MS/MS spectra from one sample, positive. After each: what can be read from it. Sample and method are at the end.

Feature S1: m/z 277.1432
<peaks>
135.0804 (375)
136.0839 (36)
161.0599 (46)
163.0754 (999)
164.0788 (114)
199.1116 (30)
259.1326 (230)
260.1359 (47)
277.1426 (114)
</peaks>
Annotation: Composition C16H21O4+; not identified further. Confidence 0.99. RT = 3.1 min.
Peak assignments: 277.1426: precursor; 259.1326: C16H19O3+ loss of H2O; 163.0754: C10H11O2+ loss of C6H10O2; 161.0599: C10H9O2+ loss of C6H12O2; 135.0804: C9H11O+ loss of C7H10O3

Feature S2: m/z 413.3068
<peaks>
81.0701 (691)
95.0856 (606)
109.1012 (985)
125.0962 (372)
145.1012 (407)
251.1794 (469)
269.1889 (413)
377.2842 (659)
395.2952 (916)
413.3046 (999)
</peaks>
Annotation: Composition C27H41O3+; not identified further. Confidence 1.00. RT = 3.2 min.
Peak assignments: 413.3046: precursor; 395.2952: C27H39O2+ loss of H2O; 377.2842: C27H37O+ loss of 2 H2O; 269.1889: C19H25O+ loss of C8H16O2; 251.1794: C19H23+ loss of C8H18O3; 145.1012: C11H13+; 125.0962: C8H13O+; 109.1012: C8H13+; 95.0856: C7H11+; 81.0701: C6H9+
Candidates, with the chance of each: 0.11 Calcipotriol, C=C1C(=CC=C2CCCC3(C)C2CCC3C(C)C=CC(O)C2CC2)CC(O)CC1O as [M+H]+; 0.05 CC(C)(O)CCC(O)C(C)(O)C1CCC2=C3C=CC4CC(O)C(O)CC4(C)C3CCC21C as [M+H-2H2O]+; 0.04 CC(C)(O)CC=CC(C)(O)C1CCC2(O)C3=CCC4CC(O)C(O)CC4(C)C3CCC12C as [M+H-2H2O]+; 0.80 other

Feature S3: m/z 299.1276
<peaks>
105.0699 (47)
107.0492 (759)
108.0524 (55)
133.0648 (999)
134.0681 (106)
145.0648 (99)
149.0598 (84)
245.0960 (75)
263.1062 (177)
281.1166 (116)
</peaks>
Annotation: [M+H]+, C18H18O4, O=C1OCC(Cc2cccc(O)c2)C1Cc1cccc(O)c1, Enterolactone [level 2]. Compound class: Lignans, neolignans and related compounds / Furanoid lignans. RT = 3.1 min.
Peak assignments: 281.1166: C18H17O3+ loss of H2O; 263.1062: C18H15O2+ loss of 2 H2O; 245.0960: C18H13O+ loss of 3 H2O; 149.0598: C9H9O2+ loss of C9H10O2; 145.0648: C10H9O+ loss of C8H10O3; 133.0648: C9H9O+ loss of C9H10O3; 107.0492: C7H7O+ loss of C11H12O3; 105.0699: C8H9+ loss of C10H10O4

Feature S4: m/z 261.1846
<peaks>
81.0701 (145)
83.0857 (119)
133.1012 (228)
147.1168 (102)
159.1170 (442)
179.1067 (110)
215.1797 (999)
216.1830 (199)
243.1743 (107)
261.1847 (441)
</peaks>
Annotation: Composition C17H25O2+; not identified further. Confidence 1.00. RT = 3.3 min.
Peak assignments: 261.1847: precursor; 243.1743: C17H23O+ loss of H2O; 215.1797: C16H23+ loss of CH2O2; 179.1067: C11H15O2+ loss of C6H10; 159.1170: C12H15+ loss of C5H10O2; 147.1168: C11H15+ loss of C6H10O2; 133.1012: C10H13+ loss of C7H12O2; 83.0857: C6H11+ loss of C11H14O2; 81.0701: C6H9+ loss of C11H16O2

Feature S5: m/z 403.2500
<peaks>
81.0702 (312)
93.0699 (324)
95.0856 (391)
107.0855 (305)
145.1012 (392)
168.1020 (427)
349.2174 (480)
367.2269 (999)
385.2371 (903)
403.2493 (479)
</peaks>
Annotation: Formula C24H34O5, ion [M+H]+. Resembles Dehydrocholic acid (C1(=O)CC2C(C(=O)CC3CC(=O)CCC32C)C2CCC(C(C)CCC(=O)O)C12C) but not peak for peak; possibly an isomer. Belongs to Steroids and steroid derivatives. RT = 3.1 min.
Peak assignments: 403.2493: precursor; 385.2371: C24H33O4+ loss of H2O; 367.2269: C24H31O3+ loss of 2 H2O; 349.2174: C24H29O2+ loss of 3 H2O; 145.1012: C11H13+; 107.0855: C8H11+; 95.0856: C7H11+; 93.0699: C7H9+; 81.0702: C6H9+

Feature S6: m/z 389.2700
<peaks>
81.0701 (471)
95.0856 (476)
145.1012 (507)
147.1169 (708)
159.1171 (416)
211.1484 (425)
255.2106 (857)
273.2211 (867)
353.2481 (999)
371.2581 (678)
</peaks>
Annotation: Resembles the [M+H-H2O]+ spectrum of cholic acid (CC(CCC(=O)O)C1CCC2C3C(O)CC4CC(O)CCC4(C)C3CC(O)C12C, m/z 391.2843); the precursor differs by -H2. (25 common, 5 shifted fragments) Ion formula C24H37O4+. The link is tentative. RT = 3.0 min.
Peak assignments: 371.2581: C24H35O3+ loss of H2O; 353.2481: C24H33O2+ loss of 2 H2O; 211.1484: C16H19+ loss of C8H18O4; 159.1171: C12H15+; 147.1169: C11H15+; 145.1012: C11H13+; 95.0856: C7H11+; 81.0701: C6H9+

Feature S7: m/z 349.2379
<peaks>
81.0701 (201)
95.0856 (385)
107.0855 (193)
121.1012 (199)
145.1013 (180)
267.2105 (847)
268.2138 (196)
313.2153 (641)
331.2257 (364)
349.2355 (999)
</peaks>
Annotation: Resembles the [M+H-H2O]+ spectrum of aphidicolin (CC1(CO)C(O)CCC2(C)C1CCC1CC3CC12CCC3(O)CO, m/z 321.2424); the precursor differs by +CO. (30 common, 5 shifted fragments) Ion formula C21H33O4+. The scaffold is a hypothesis. RT = 2.9 min.
Peak assignments: 349.2355: precursor; 331.2257: C21H31O3+ loss of H2O; 313.2153: C21H29O2+ loss of 2 H2O; 267.2105: C20H27+ loss of CH6O4; 145.1013: C11H13+; 107.0855: C8H11+; 95.0856: C7H11+; 81.0701: C6H9+

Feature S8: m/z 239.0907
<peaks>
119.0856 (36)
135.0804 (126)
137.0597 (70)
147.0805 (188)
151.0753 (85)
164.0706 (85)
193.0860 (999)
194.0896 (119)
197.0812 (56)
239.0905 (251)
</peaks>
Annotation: C12H15O5+; most likely C12H14O5 as [M+H]+. No structure assigned. Confidence 0.81. RT = 2.2 min.
Peak assignments: 239.0905: precursor; 197.0812: C10H13O4+ loss of C2H2O; 193.0860: C11H13O3+ loss of CH2O2; 151.0753: C9H11O2+ loss of C3H4O3; 147.0805: C10H11O+ loss of C2H4O4; 137.0597: C8H9O2+ loss of C4H6O3; 135.0804: C9H11O+ loss of C3H4O4

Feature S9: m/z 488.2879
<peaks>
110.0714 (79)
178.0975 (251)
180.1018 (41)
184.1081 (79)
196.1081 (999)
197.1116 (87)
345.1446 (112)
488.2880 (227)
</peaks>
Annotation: No confident match or formula. RT = 3.1 min

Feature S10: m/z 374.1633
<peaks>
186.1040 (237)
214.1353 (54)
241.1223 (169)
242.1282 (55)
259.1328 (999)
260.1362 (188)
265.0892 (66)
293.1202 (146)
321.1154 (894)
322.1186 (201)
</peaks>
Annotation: C17H28NO6S+; most likely C17H24O6S as [M+NH4]+. No structure assigned. Confidence 0.95. RT = 2.7 min.
Peak assignments: 321.1154: C17H21O4S+ loss of 2 H2O + NH3; 293.1202: C16H21O3S+ loss of CH7NO3; 265.0892: C14H17O3S+ loss of C3H11NO3; 259.1328: C16H19O3+ loss of CH9NO3S; 241.1223: C16H17O2+ loss of CH11NO4S; 186.1040: C13H14O+•

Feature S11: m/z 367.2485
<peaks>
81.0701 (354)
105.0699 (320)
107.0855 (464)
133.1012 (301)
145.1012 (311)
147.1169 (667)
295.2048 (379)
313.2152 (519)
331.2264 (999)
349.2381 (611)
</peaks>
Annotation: C21H35O5+; most likely C21H34O5 as [M+H]+. No structure assigned. Likely class: Steroids and steroid derivatives. Confidence 0.97. RT = 2.6 min.
Peak assignments: 349.2381: C21H33O4+ loss of H2O; 331.2264: C21H31O3+ loss of 2 H2O; 313.2152: C21H29O2+ loss of 3 H2O; 295.2048: C21H27O+ loss of H8O4; 147.1169: C11H15+; 145.1012: C11H13+; 133.1012: C10H13+; 107.0855: C8H11+; 105.0699: C8H9+; 81.0701: C6H9+
Candidates for C21H34O5 [M+H]+, with the chance of each: 0.36 Cortolone, CC12CCC(O)CC1CCC1C2C(=O)CC2(C)C1CCC2(O)C(O)CO; 0.03 CC12CC(=O)C3C(CCC4C(O)C(O)CCC43C)C1CCC2C(O)CO (in silico); 0.61 other

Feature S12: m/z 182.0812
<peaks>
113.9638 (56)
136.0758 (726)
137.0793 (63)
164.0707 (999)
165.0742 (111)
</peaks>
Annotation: C9H12NO3+; most likely C9H11NO3 as [M+H]+. No structure assigned. Confidence 0.90. RT = 2.6 min.
Peak assignments: 164.0707: C9H10NO2+ loss of H2O; 136.0758: C8H10NO+ loss of CH2O2

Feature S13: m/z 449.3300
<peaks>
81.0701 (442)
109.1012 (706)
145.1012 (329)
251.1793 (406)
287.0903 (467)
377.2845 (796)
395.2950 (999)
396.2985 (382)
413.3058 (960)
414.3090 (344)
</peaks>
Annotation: Composition C27H45O5+; not identified further. Likely class: Steroids and steroid derivatives. Confidence 1.00. RT = 2.8 min.
Peak assignments: 413.3058: C27H41O3+ loss of 2 H2O; 395.2950: C27H39O2+ loss of 3 H2O; 377.2845: C27H37O+ loss of H8O4; 145.1012: C11H13+; 109.1012: C8H13+; 81.0701: C6H9+

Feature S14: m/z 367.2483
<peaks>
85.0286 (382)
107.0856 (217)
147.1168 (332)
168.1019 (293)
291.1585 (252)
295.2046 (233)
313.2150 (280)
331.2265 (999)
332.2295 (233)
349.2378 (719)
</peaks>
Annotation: C21H35O5+; most likely C21H34O5 as [M+H]+. No structure assigned. Likely class: Steroids and steroid derivatives. Confidence 0.94. RT = 2.8 min.
Peak assignments: 349.2378: C21H33O4+ loss of H2O; 331.2265: C21H31O3+ loss of 2 H2O; 313.2150: C21H29O2+ loss of 3 H2O; 295.2046: C21H27O+ loss of H8O4; 147.1168: C11H15+; 107.0856: C8H11+; 85.0286: C4H5O2+
Candidates for C21H34O5 [M+H]+, with the chance of each: 0.36 Cortolone, CC12CCC(O)CC1CCC1C2C(=O)CC2(C)C1CCC2(O)C(O)CO; 0.03 CC12CC(=O)C3C(CCC4C(O)C(O)CCC43C)C1CCC2C(O)CO (in silico); 0.61 other

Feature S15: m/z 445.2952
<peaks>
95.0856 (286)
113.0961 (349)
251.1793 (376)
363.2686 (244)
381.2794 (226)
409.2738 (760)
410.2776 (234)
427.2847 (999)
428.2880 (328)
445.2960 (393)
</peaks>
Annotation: Composition C27H41O5+; not identified further. Confidence 1.00. RT = 2.9 min.
Peak assignments: 445.2960: precursor; 427.2847: C27H39O4+ loss of H2O; 409.2738: C27H37O3+ loss of 2 H2O; 381.2794: C26H37O2+ loss of CH2O2 + H2O; 363.2686: C26H35O+ loss of CH6O4; 251.1793: C19H23+ loss of C8H18O5; 113.0961: C7H13O+; 95.0856: C7H11+

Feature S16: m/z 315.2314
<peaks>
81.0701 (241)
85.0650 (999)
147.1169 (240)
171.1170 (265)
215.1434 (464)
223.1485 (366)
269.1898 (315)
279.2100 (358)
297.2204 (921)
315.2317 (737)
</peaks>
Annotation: Composition C21H31O2+; not identified further. Likely class: Steroids and steroid derivatives. Confidence 1.00. RT = 3.0 min.
Peak assignments: 315.2317: precursor; 297.2204: C21H29O+ loss of H2O; 279.2100: C21H27+ loss of 2 H2O; 269.1898: C19H25O+ loss of C2H6O; 215.1434: C15H19O+ loss of C6H12O; 171.1170: C13H15+ loss of C8H16O2; 147.1169: C11H15+ loss of C10H16O2; 85.0650: C5H9O+; 81.0701: C6H9+

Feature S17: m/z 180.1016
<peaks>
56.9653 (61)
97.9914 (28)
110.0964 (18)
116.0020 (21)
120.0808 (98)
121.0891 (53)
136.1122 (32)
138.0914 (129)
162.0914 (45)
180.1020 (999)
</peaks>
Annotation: Composition C10H14NO2+; not identified further. Confidence 0.99. RT = 3.1 min.
Peak assignments: 180.1020: precursor; 162.0914: C10H12NO+ loss of H2O; 138.0914: C8H12NO+ loss of C2H2O; 136.1122: C9H14N+ loss of CO2; 120.0808: C8H10N+ loss of C2H4O2; 110.0964: C7H12N+ loss of C3H2O2

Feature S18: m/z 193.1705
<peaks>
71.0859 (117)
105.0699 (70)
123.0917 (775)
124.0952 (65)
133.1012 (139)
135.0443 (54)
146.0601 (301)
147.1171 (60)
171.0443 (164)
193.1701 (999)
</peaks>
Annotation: Composition C12H21N2+; not identified further. Confidence 0.98. RT = 2.1 min.
Peak assignments: 193.1701: precursor; 147.1171: C11H15+ loss of CH6N2; 133.1012: C10H13+ loss of C2H8N2; 123.0917: C7H11N2+ loss of C5H10; 105.0699: C8H9+ loss of C4H12N2; 71.0859: C5H11+ loss of C7H10N2

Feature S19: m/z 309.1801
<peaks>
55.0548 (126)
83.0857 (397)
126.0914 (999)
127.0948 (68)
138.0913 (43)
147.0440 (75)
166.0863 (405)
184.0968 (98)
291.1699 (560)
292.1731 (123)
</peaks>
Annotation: Formula only (level 4): C16H24N2O4, [M+H]+. RT = 2.8 min.
Peak assignments: 291.1699: C16H23N2O3+ loss of H2O; 184.0968: C9H14NO3+ loss of C7H11NO; 166.0863: C9H12NO2+ loss of C7H13NO2; 147.0440: C9H7O2+ loss of C7H18N2O2; 138.0913: C8H12NO+ loss of C8H13NO3; 126.0914: C7H12NO+ loss of C9H13NO3; 83.0857: C6H11+; 55.0548: C4H7+

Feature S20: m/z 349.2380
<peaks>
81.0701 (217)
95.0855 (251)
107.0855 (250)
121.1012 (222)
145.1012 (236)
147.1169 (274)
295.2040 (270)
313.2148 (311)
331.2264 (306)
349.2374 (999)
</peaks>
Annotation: Composition C21H33O4+; not identified further. Confidence 1.00. RT = 3.1 min.
Peak assignments: 349.2374: precursor; 331.2264: C21H31O3+ loss of H2O; 313.2148: C21H29O2+ loss of 2 H2O; 295.2040: C21H27O+ loss of 3 H2O; 147.1169: C11H15+; 145.1012: C11H13+; 107.0855: C8H11+; 95.0855: C7H11+; 81.0701: C6H9+

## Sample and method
Species: Rattus norvegicus
Instrument: Q Exactive
Material: feces
Title: ONR RatStudy
Keywords: Sleep Deprivation
Repository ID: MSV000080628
